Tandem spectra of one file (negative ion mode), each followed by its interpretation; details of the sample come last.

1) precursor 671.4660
S [>25%] at m/z 671.4671 [C37H68O8P- (precursor)], 255.2331 [C16H31O2-], 152.9958 [C3H6O5P-], 391.2258 [C19H36O6P-].
M [5-25%] at m/z 279.2330 [C18H31O2-], 78.9589 [O3P-], 409.2362 [C19H38O7P-], 415.2255 [C21H36O6P-].
W [<5%] at m/z 96.9696 [H2O4P-], 125.0972, 433.2348, 187.0973, 134.9850, 501.3703.
Interpretation: [M-H]- of PA 16:0_18:2, C37H69O8P (rule-based lipid annotation).

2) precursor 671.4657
S [>25%] at m/z 78.9589 [O3P-], 255.2332 [C16H31O2-], 152.9959 [C3H6O5P-], 391.2257 [C19H36O6P-], 671.4677 [C37H68O8P- (precursor)], 279.2330 [C18H31O2-], 409.2364 [C19H38O7P-].
M [5-25%] at m/z 415.2258 [C21H36O6P-], 96.9696 [H2O4P-].
Interpretation: Level 3: PA 16:0_18:2 | C37H69O8P | [M-H]-. Chain lengths come from the fragments; sn-positions and double-bond positions are open.

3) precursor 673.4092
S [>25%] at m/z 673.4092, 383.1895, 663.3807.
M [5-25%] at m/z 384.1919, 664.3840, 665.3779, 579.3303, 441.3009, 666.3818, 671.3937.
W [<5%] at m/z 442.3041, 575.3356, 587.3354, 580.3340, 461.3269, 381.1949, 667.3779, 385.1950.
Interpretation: Unassigned.

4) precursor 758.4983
S [>25%] at m/z 758.5015 [C40H73NO10P- (precursor)], 255.2332 [C16H31O2-], 671.4670 [C37H68O8P- loss of C3H5NO2], 152.9960 [C3H6O5P-], 391.2260 [C19H36O6P-], 279.2331 [C18H31O2-].
M [5-25%] at m/z 78.9591 [O3P-], 409.2360 [C19H38O7P-], 415.2259 [C21H36O6P-].
Interpretation: phosphatidylserine; PS 16:0_18:2; C40H74NO10P; [M-H]-.

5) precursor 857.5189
S [>25%] at m/z 857.5209 [C45H78O13P- (precursor)], 279.2331 [C18H31O2-].
M [5-25%] at m/z 241.0120 [C6H10O8P-], 78.9589 [O3P-], 152.9956 [C3H6O5P-].
W [<5%] at m/z 415.2260 [C21H36O6P-], 577.2791 [C27H46O11P-], 223.0011 [C6H8O7P-], 96.9696 [H2O4P-], 259.0234, 297.0371, 255.2328, 280.2357.
Interpretation: [M-H]- of PI 18:2_18:2, C45H79O13P (rule-based lipid annotation).

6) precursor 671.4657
S [>25%] at m/z 78.9590 [O3P-], 255.2330 [C16H31O2-], 152.9959 [C3H6O5P-], 391.2255 [C19H36O6P-], 671.4676 [C37H68O8P- (precursor)], 279.2327 [C18H31O2-].
M [5-25%] at m/z 409.2360 [C19H38O7P-], 415.2252 [C21H36O6P-], 96.9697 [H2O4P-].
W [<5%] at m/z 125.0971 [C8H13O-].
Interpretation: phosphatidic acid; PA 16:0_18:2; C37H69O8P; [M-H]-. Co-elutes with scan 4, which gives this ion as a fragment: possibly formed in the source.

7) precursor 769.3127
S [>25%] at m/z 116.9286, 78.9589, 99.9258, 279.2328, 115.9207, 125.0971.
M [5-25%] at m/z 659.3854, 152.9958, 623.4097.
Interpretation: No annotation.

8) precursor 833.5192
S [>25%] at m/z 833.5204 [C43H78O13P- (precursor)].
M [5-25%] at m/z 255.2333 [C16H31O2-], 279.2333 [C18H31O2-], 241.0121 [C6H10O8P-], 78.9589 [O3P-], 152.9959 [C3H6O5P-].
W [<5%] at m/z 391.2262 [C19H36O6P-], 553.2786 [C25H46O11P-], 223.0019 [C6H8O7P-], 96.9696 [H2O4P-], 297.0390 [C9H14O9P-], 259.0222 [C6H12O9P-], 415.2236, 577.2812.
Interpretation: PI 16:0_18:2, C43H79O13P, [M-H]-; phosphatidylinositol by its class-specific fragments.

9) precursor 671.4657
S [>25%] at m/z 78.9589 [O3P-], 255.2331 [C16H31O2-], 152.9958 [C3H6O5P-], 391.2256 [C19H36O6P-], 279.2329 [C18H31O2-], 671.4684 [C37H68O8P- (precursor)].
M [5-25%] at m/z 409.2359 [C19H38O7P-], 415.2257 [C21H36O6P-], 96.9696 [H2O4P-].
Interpretation: Head-group and chain ions give phosphatidic acid: PA 16:0_18:2, C37H69O8P, [M-H]-. May be an in-source fragment of scan 4.

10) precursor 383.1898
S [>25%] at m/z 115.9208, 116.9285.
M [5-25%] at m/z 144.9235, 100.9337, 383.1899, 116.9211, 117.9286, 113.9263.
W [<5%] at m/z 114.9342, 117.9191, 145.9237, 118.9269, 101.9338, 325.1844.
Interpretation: No annotation.

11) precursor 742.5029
S [>25%] at m/z 279.2330 [C18H31O2-], 742.5034 [C40H73NO9P- (precursor)], 255.2331 [C16H31O2-], 78.9589 [O3P-].
M [5-25%] at m/z 152.9958 [C3H6O5P-].
W [<5%] at m/z 480.2732 [C22H43NO8P-], 96.9695, 168.0067, 391.2250, 415.2256, 462.2629, 486.2634, 122.0011, 149.9963.
Interpretation: Ion C40H73NO9P-, likely [M-H]- of C40H74NO9P; structure open. Likely class: Glycerophospholipids.
Ranked candidates for C40H74NO9P [M-H]-: CCCCCC=CCC=CCCCCCCCC(=O)OC(COC(=O)CCCCCCCCCCCCCCC)COP(=O)(O)OCCNC=O (in silico) 0.16 | none of these 0.84

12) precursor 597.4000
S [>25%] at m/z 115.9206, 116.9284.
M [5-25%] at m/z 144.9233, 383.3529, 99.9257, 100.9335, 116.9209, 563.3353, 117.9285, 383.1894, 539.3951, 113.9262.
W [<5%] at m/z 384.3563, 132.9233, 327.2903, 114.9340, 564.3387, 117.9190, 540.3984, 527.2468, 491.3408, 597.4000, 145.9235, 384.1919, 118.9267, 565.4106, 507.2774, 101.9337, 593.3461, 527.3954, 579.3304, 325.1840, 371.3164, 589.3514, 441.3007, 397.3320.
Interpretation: Unknown.

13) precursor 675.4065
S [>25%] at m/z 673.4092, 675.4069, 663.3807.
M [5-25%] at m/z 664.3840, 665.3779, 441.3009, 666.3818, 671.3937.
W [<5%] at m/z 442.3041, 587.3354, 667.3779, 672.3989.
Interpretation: No annotation.

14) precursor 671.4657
S [>25%] at m/z 78.9590 [O3P-], 255.2329 [C16H31O2-], 152.9958 [C3H6O5P-], 391.2255 [C19H36O6P-], 671.4683 [C37H68O8P- (precursor)], 279.2328 [C18H31O2-].
M [5-25%] at m/z 409.2359 [C19H38O7P-], 415.2249 [C21H36O6P-], 96.9697 [H2O4P-].
Interpretation: [M-H]- of PA 16:0_18:2, C37H69O8P (rule-based lipid annotation).

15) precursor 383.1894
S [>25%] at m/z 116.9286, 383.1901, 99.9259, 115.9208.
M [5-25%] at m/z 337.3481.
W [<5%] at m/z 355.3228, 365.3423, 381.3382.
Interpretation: No annotation.

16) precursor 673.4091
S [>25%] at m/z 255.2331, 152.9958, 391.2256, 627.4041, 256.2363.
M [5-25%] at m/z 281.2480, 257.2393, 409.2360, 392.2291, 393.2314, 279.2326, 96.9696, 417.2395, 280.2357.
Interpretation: No confident match or formula.

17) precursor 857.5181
S [>25%] at m/z 78.9589 [O3P-], 857.5206 [C45H78O13P- (precursor)], 279.2330 [C18H31O2-].
M [5-25%] at m/z 241.0118 [C6H10O8P-], 96.9696 [H2O4P-], 152.9959 [C3H6O5P-].
Interpretation: [M-H]- of PI 18:2_18:2, C45H79O13P (rule-based lipid annotation).

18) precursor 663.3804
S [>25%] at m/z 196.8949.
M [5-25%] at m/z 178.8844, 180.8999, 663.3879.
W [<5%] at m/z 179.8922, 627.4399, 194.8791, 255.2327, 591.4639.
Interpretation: Unassigned.
